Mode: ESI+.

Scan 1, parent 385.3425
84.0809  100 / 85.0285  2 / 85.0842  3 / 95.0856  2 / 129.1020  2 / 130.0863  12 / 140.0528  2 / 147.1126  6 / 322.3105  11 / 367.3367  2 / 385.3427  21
Likely formula C22H44N2O3 ([M+H]+, ion C22H45N2O3+). Likely class: Carboxylic acids and derivatives. Eluted at 6.1 min.
Chance of each structure for C22H44N2O3 [M+H]+: 2-amino-6-(hexadecanoylamino)hexanoic acid, CCCCCCCCCCCCCCCC(=O)NCCCCC(N)C(=O)O 18%; Lys-C16:0, CCCCCCCCCCCCCCCC(=O)NC(CCCCN)C(=O)O 12%; none of these 70%
Annotated peaks: 385.3427 = C22H45N2O3+ precursor; 322.3105 = C21H40NO+ (CH5NO2 lost); 147.1126 = C6H15N2O2+; 130.0863 = C6H12NO2+; 84.0809 = C5H10N+

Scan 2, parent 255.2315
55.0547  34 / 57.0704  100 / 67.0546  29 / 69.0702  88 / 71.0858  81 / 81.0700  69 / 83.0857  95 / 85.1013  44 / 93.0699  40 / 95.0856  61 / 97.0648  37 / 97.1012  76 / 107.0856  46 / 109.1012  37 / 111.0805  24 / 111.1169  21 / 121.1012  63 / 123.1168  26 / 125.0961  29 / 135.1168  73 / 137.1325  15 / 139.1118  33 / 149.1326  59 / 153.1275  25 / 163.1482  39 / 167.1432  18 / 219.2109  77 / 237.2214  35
The ion is C16H31O2+. Likely class: Fatty Acyls. Eluted at 6.2 min.
Annotated peaks: 237.2214 = C16H29O+ (H2O lost); 219.2109 = C16H27+ (2 H2O lost); 167.1432 = C11H19O+ (C5H12O lost); 153.1275 = C10H17O+; 139.1118 = C9H15O+; 137.1325 = C10H17+; 135.1168 = C10H15+; 125.0961 = C8H13O+; 123.1168 = C9H15+; 121.1012 = C9H13+; 111.1169 = C8H15+; 111.0805 = C7H11O+; 109.1012 = C8H13+; 107.0856 = C8H11+; 97.1012 = C7H13+; 97.0648 = C6H9O+; 95.0856 = C7H11+; 93.0699 = C7H9+; 85.1013 = C6H13+; 83.0857 = C6H11+; 81.0700 = C6H9+; 71.0858 = C5H11+; 69.0702 = C5H9+; 67.0546 = C5H7+; 57.0704 = C4H9+; 55.0547 = C4H7+

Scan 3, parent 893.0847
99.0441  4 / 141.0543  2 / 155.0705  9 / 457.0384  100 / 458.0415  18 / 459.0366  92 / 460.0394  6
No confident match or formula. Eluted at 6.1 min.

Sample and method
Source: Homo sapiens
MS platform: Q Exactive
Study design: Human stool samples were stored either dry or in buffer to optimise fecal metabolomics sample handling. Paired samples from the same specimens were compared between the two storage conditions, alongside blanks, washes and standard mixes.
Sample: material: stool; treatment: stored dry (no buffer); method: C18 RP UHPLC positive, Q Exactive
Data set: Neurogerm Core buffer-stored samples.
Accession: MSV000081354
